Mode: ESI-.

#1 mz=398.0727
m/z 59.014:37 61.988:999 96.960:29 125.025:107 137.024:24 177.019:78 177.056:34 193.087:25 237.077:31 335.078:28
Level 4: C16H16NO11-. Energy setting: 27.5.
Annotated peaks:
- 125.025 C6H5O3-
- 177.019 C9H5O4-

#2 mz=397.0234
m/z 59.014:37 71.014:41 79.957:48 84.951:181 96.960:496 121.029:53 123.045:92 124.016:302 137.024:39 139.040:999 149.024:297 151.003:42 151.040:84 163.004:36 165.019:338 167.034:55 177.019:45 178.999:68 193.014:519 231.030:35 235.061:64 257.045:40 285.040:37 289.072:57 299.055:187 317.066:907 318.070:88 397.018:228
Ion C16H13O10S-, likely [M-H]- of C16H14O10S; structure open. Confidence 0.97. Energy setting: 27.5.
Annotated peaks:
- 71.014 C3H3O2-
- 96.960 HO4S-
- 121.029 C7H5O2-
- 123.045 C7H7O2-
- 124.016 C6H4O3-•
- 139.040 C7H7O3-
- 149.024 C8H5O3-
- 151.040 C8H7O3-
- 165.019 C8H5O4-
- 167.034 C8H7O4-
- 177.019 C9H5O4-
- 193.014 C9H5O5-
- 235.061 C12H11O5- (loss of C4H2O5S)
- 257.045 C14H9O5- (loss of C2H4O5S)
- 289.072 C15H13O6- (loss of CO4S)
- 299.055 C16H11O6- (loss of H2O4S)
- 317.066 C16H13O7- (loss of SO3)

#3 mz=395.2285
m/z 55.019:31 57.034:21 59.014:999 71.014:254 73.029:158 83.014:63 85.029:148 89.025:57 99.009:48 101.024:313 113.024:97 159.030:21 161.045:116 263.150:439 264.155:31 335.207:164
Composition C18H35O9-; not identified further. Confidence 0.99. Energy setting: 27.5.
Annotated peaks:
- 59.014 C2H3O2-
- 71.014 C3H3O2-
- 73.029 C3H5O2-
- 83.014 C4H3O2-
- 85.029 C4H5O2-
- 89.025 C3H5O3-
- 99.009 C4H3O3-
- 101.024 C4H5O3-
- 113.024 C5H5O3-
- 161.045 C6H9O5-
- 263.150 C12H23O6- (loss of C6H12O3)
- 335.207 C16H31O7- (loss of C2H4O2)

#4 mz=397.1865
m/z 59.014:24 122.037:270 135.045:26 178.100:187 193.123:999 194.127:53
Best ion formula, uncertain: C20H29O8-. Confidence 0.73. Energy setting: 27.5.
Annotated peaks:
- 122.037 C7H6O2-•
- 178.100 C11H14O2-•
- 193.123 C12H17O2-

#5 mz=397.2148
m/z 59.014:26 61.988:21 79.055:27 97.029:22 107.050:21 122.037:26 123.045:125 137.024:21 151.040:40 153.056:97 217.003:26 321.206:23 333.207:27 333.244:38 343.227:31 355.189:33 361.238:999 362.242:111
Composition C22H34ClO4-; not identified further. Confidence 0.94. Energy setting: 27.5.
Annotated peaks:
- 123.045 C7H7O2-
- 151.040 C8H7O3-
- 153.056 C8H9O3-
- 361.238 C22H33O4- (loss of HCl)

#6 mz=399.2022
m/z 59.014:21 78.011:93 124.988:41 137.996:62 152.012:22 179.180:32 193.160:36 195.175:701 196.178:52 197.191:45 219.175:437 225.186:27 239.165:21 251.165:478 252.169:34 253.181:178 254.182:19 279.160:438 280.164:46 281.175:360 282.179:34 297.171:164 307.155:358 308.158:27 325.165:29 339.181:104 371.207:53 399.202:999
Composition C20H31O8-; not identified further. Confidence 0.99. Energy setting: 27.5.
Annotated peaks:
- 179.180 C13H23-
- 193.160 C13H21O-
- 195.175 C13H23O-
- 197.191 C13H25O-
- 219.175 C15H23O- (loss of C5H8O7)
- 251.165 C15H23O3- (loss of C5H8O5)
- 253.181 C15H25O3- (loss of C5H6O5)
- 279.160 C16H23O4- (loss of C4H8O4)
- 281.175 C16H25O4- (loss of C4H6O4)
- 297.171 C16H25O5- (loss of C4H6O3)
- 307.155 C17H23O5- (loss of C3H8O3)
- 325.165 C17H25O6- (loss of C3H6O2)
- 339.181 C18H27O6- (loss of C2H4O2)
- 371.207 C19H31O7- (loss of CO)
- 399.202 precursor

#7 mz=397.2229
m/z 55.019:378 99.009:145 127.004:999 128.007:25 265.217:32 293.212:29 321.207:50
Best ion formula, uncertain: C21H33O7-. Confidence 0.68. Energy setting: 27.5.
Annotated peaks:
- 55.019 C3H3O-
- 99.009 C4H3O3-
- 127.004 C5H3O4-
- 321.207 C19H29O4- (loss of C2H4O3)

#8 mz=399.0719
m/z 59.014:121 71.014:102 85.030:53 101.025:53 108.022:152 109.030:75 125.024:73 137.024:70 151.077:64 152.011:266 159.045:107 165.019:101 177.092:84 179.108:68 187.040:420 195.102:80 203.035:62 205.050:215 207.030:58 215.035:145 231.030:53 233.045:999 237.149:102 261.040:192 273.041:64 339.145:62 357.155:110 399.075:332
Ion C20H15O9-, likely [M-H]- of C20H16O9; structure open. Confidence 0.95. Energy setting: 27.5.
Annotated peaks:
- 59.014 C2H3O2-
- 71.014 C3H3O2-
- 85.030 C4H5O2-
- 101.025 C4H5O3-
- 108.022 C6H4O2-•
- 109.030 C6H5O2-
- 125.024 C6H5O3-
- 137.024 C7H5O3-
- 152.011 C7H4O4-•
- 159.045 C10H7O2-
- 165.019 C8H5O4-
- 187.040 C11H7O3-
- 203.035 C11H7O4- (loss of C9H8O5)
- 205.050 C11H9O4- (loss of C9H6O5)
- 207.030 C10H7O5- (loss of C10H8O4)
- 215.035 C12H7O4- (loss of C8H8O5)
- 231.030 C12H7O5- (loss of C8H8O4)
- 233.045 C12H9O5- (loss of C8H6O4)
- 261.040 C13H9O6- (loss of C7H6O3)
- 273.041 C14H9O6- (loss of C6H6O3)
- 399.075 precursor
Structure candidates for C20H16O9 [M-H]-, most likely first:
- Theaflagallin, O=c1cc(C2Oc3cc(O)cc(O)c3CC2O)cc2cc(O)c(O)c(O)c2c1O: 0.35
- O=c1ccc2c(C3Oc4cc(O)cc(O)c4CC3O)cc(O)c(O)c2c(O)c1O: 0.12
- O=C(Cc1cc(O)c(O)c(O)c1)c1ccc(O)c(-c2cc(O)c(O)c(O)c2)c1O: 0.04
- something else: 0.49

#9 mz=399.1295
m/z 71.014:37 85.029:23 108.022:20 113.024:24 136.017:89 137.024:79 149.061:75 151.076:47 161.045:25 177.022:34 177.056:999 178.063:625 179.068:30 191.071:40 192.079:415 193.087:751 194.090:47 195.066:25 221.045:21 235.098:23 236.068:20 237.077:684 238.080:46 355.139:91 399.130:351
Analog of 3-[4-methoxy-2-[(2S,3R,4S,5S,6R)-3,4,5-trihydroxy-6-(hydroxymethyl)oxan-2-yl]oxyphenyl]prop-2-enoic acid (COc1ccc(C=CC(=O)O)c(OC2OC(CO)C(O)C(O)C2O)c1); mass difference +44.0262, +C2H4O. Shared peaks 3, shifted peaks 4. Formula C18H24O10, [M-H]-. The formula is firmer than the structure. Energy setting: 27.5.
Annotated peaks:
- 71.014 C3H3O2-
- 85.029 C4H5O2-
- 113.024 C5H5O3-
- 149.061 C9H9O2-
- 177.056 C10H9O3-
- 178.063 C10H10O3-•
- 193.087 C11H13O3-
- 237.077 C12H13O5- (loss of C6H10O5)
- 399.130 precursor

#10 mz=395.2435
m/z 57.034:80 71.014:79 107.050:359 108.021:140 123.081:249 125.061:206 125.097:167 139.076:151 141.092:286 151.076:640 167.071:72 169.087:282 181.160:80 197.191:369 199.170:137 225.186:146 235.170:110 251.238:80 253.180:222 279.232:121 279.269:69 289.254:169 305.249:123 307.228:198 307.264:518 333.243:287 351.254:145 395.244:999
Ion C22H35O6-, likely [M-H]- of C22H36O6; structure open. Confidence 0.98. Energy setting: 27.5.
Annotated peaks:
- 57.034 C3H5O-
- 71.014 C3H3O2-
- 107.050 C7H7O-
- 108.021 C6H4O2-•
- 123.081 C8H11O-
- 125.061 C7H9O2-
- 125.097 C8H13O-
- 139.076 C8H11O2-
- 141.092 C8H13O2-
- 151.076 C9H11O2-
- 167.071 C9H11O3-
- 169.087 C9H13O3-
- 181.160 C12H21O-
- 197.191 C13H25O- (loss of C9H10O5)
- 199.170 C12H23O2- (loss of C10H12O4)
- 225.186 C14H25O2- (loss of C8H10O4)
- 235.170 C15H23O2- (loss of C7H12O4)
- 251.238 C17H31O- (loss of C5H4O5)
- 253.180 C15H25O3- (loss of C7H10O3)
- 279.232 C18H31O2- (loss of C4H4O4)
- 279.269 C19H35O- (loss of C3O5)
- 289.254 C20H33O- (loss of C2H2O5)
- 305.249 C20H33O2- (loss of C2H2O4)
- 307.228 C19H31O3- (loss of C3H4O3)
- 307.264 C20H35O2- (loss of C2O4)
- 333.243 C21H33O3- (loss of CH2O3)
- 351.254 C21H35O4- (loss of CO2)
- 395.244 precursor

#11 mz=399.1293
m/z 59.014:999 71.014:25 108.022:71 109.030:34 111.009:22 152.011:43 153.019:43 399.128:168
Best ion formula, uncertain: C18H23O10-. Confidence 0.73. Energy setting: 27.5.
Annotated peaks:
- 59.014 C2H3O2-
- 153.019 C7H5O4-
- 399.128 precursor

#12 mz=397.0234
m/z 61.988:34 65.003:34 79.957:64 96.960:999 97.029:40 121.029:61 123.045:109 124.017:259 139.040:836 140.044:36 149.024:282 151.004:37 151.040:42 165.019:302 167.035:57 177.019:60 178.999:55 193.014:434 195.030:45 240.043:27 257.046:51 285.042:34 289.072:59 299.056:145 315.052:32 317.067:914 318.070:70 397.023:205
Ion C16H13O10S-, likely [M-H]- of C16H14O10S; structure open. Confidence 0.98. Energy setting: 27.5.
Annotated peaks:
- 96.960 HO4S-
- 97.029 C5H5O2-
- 121.029 C7H5O2-
- 123.045 C7H7O2-
- 124.017 C6H4O3-•
- 139.040 C7H7O3-
- 149.024 C8H5O3-
- 151.040 C8H7O3-
- 165.019 C8H5O4-
- 167.035 C8H7O4-
- 177.019 C9H5O4-
- 193.014 C9H5O5-
- 195.030 C9H7O5-
- 257.046 C14H9O5- (loss of C2H4O5S)
- 289.072 C15H13O6- (loss of CO4S)
- 299.056 C16H11O6- (loss of H2O4S)
- 317.067 C16H13O7- (loss of SO3)
- 397.023 precursor

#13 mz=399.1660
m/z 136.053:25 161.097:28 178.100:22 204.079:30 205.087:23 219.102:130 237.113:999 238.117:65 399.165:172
Ion C19H27O9-, likely [M-H]- of C19H28O9; structure open. Confidence 0.96. Energy setting: 27.5.
Annotated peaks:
- 219.102 C13H15O3- (loss of C6H12O6)
- 237.113 C13H17O4- (loss of C6H10O5)
- 399.165 precursor
Structure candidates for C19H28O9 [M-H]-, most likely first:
- O=C(O)CCCCCCc1cc(O)cc(OC2OC(CO)C(O)C(O)C2O)c1 (in silico): 0.20
- something else: 0.80

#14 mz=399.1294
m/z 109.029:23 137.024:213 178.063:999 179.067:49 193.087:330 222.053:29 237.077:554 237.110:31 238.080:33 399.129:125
Ion C18H23O10-, likely [M-H]- of C18H24O10; structure open. Confidence 0.99. Energy setting: 27.5.
Annotated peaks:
- 137.024 C7H5O3-
- 178.063 C10H10O3-•
- 193.087 C11H13O3-
- 237.077 C12H13O5- (loss of C6H10O5)
- 399.129 precursor

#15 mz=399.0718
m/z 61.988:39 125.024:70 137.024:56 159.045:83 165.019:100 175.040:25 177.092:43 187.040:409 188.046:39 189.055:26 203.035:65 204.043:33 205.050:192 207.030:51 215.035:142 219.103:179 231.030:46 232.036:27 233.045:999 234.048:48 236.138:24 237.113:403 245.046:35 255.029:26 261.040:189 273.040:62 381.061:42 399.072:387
Ion C20H15O9-, likely [M-H]- of C20H16O9; structure open. Confidence 0.97. Energy setting: 27.5.
Annotated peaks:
- 125.024 C6H5O3-
- 137.024 C7H5O3-
- 159.045 C10H7O2-
- 165.019 C8H5O4-
- 187.040 C11H7O3-
- 203.035 C11H7O4- (loss of C9H8O5)
- 205.050 C11H9O4- (loss of C9H6O5)
- 207.030 C10H7O5- (loss of C10H8O4)
- 215.035 C12H7O4- (loss of C8H8O5)
- 231.030 C12H7O5- (loss of C8H8O4)
- 233.045 C12H9O5- (loss of C8H6O4)
- 261.040 C13H9O6- (loss of C7H6O3)
- 273.040 C14H9O6- (loss of C6H6O3)
- 381.061 C20H13O8- (loss of H2O)
- 399.072 precursor
Structure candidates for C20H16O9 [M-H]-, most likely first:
- Theaflagallin, O=c1cc(C2Oc3cc(O)cc(O)c3CC2O)cc2cc(O)c(O)c(O)c2c1O: 0.35
- O=c1ccc2c(C3Oc4cc(O)cc(O)c4CC3O)cc(O)c(O)c2c(O)c1O: 0.12
- O=C(Cc1cc(O)c(O)c(O)c1)c1ccc(O)c(-c2cc(O)c(O)c(O)c2)c1O: 0.04
- something else: 0.49

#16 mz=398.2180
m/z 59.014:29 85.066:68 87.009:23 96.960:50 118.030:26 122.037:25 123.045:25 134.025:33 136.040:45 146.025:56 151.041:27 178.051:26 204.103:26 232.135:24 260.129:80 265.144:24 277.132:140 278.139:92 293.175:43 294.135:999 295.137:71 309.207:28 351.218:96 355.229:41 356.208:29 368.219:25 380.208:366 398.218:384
Best ion formula, uncertain: C20H32NO7-. Confidence 0.83. Energy setting: 27.5.
Annotated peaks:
- 85.066 C5H9O-
- 136.040 C7H6NO2-
- 277.132 C15H19NO4-•
- 294.135 C15H20NO5- (loss of C5H12O2)
- 380.208 C20H30NO6- (loss of H2O)
- 398.218 precursor

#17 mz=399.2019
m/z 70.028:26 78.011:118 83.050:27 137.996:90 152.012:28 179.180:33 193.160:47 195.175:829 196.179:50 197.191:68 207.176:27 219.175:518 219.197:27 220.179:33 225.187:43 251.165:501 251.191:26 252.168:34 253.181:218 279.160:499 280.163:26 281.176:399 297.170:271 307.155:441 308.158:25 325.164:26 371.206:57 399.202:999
Ion C20H31O8-, likely [M-H]- of C20H32O8; structure open. Confidence 0.99. Energy setting: 27.5.
Annotated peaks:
- 193.160 C13H21O-
- 195.175 C13H23O-
- 197.191 C13H25O-
- 219.175 C15H23O- (loss of C5H8O7)
- 225.187 C14H25O2- (loss of C6H6O6)
- 251.165 C15H23O3- (loss of C5H8O5)
- 253.181 C15H25O3- (loss of C5H6O5)
- 279.160 C16H23O4- (loss of C4H8O4)
- 281.176 C16H25O4- (loss of C4H6O4)
- 297.170 C16H25O5- (loss of C4H6O3)
- 307.155 C17H23O5- (loss of C3H8O3)
- 399.202 precursor

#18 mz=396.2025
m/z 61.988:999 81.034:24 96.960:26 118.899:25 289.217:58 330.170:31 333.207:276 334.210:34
Best ion formula, uncertain: C20H30NO7-. Confidence 0.60. Energy setting: 27.5.
Annotated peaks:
- 289.217 C19H29O2- (loss of CHNO5)

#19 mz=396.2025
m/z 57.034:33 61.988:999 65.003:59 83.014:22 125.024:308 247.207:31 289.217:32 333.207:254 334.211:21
Best ion formula, uncertain: C20H30NO7-. Confidence 0.60. Energy setting: 27.5.
Annotated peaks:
- 65.003 C4HO-
- 125.024 C6H5O3-

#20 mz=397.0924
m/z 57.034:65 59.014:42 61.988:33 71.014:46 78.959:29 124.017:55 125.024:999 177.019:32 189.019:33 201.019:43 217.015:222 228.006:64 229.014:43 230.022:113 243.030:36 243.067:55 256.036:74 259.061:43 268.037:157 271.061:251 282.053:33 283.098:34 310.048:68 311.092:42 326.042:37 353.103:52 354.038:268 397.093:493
Composition C21H17O8-; not identified further. Confidence 1.00. Energy setting: 27.5.
Annotated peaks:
- 57.034 C3H5O-
- 59.014 C2H3O2-
- 71.014 C3H3O2-
- 125.024 C6H5O3-
- 243.067 C14H11O4- (loss of C7H6O4)
- 259.061 C14H11O5- (loss of C7H6O3)
- 268.037 C15H8O5-•
- 271.061 C15H11O5- (loss of C6H6O3)
- 311.092 C18H15O5- (loss of C3H2O3)
- 353.103 C20H17O6- (loss of CO2)
- 354.038 C18H10O8-•
- 397.093 precursor

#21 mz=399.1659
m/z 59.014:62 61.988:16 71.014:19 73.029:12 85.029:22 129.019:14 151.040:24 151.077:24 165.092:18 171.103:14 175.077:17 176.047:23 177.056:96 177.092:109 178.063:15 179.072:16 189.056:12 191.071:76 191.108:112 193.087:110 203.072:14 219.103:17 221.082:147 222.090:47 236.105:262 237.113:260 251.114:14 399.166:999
Ion C19H27O9-, likely [M-H]- of C19H28O9; structure open. Confidence 0.96. Energy setting: 27.5.
Annotated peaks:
- 59.014 C2H3O2-
- 71.014 C3H3O2-
- 73.029 C3H5O2-
- 85.029 C4H5O2-
- 129.019 C5H5O4-
- 151.040 C8H7O3-
- 151.077 C9H11O2-
- 165.092 C10H13O2-
- 171.103 C9H15O3-
- 175.077 C11H11O2-
- 177.056 C10H9O3-
- 177.092 C11H13O2-
- 179.072 C10H11O3-
- 189.056 C11H9O3-
- 191.071 C11H11O3-
- 191.108 C12H15O2-
- 193.087 C11H13O3-
- 203.072 C12H11O3- (loss of C7H16O6)
- 219.103 C13H15O3- (loss of C6H12O6)
- 221.082 C12H13O4- (loss of C7H14O5)
- 222.090 C12H14O4-•
- 236.105 C13H16O4-•
- 237.113 C13H17O4- (loss of C6H10O5)
- 251.114 C10H19O7- (loss of C9H8O2)
- 399.166 precursor

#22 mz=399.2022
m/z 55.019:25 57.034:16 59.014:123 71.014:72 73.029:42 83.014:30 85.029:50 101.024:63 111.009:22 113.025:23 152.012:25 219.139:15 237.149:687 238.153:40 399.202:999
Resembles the [M-H]- spectrum of Thymol-beta-D-glucoside (Cc1ccc(C(C)C)c(OC2OC(CO)C(O)C(O)C2O)c1, m/z 311.1500); the precursor differs by +C4H8O2. (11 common, 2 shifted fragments) Likely C20H32O8, observed as [M-H]-. The formula is firmer than the structure. Energy setting: 27.5.
Annotated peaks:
- 55.019 C3H3O-
- 57.034 C3H5O-
- 59.014 C2H3O2-
- 71.014 C3H3O2-
- 73.029 C3H5O2-
- 83.014 C4H3O2-
- 85.029 C4H5O2-
- 101.024 C4H5O3-
- 113.025 C5H5O3-
- 237.149 C14H21O3- (loss of C6H10O5)
- 399.202 precursor

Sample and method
Organism listed for the study: Ardisia japonica
Acquired on: Q Exactive
Title: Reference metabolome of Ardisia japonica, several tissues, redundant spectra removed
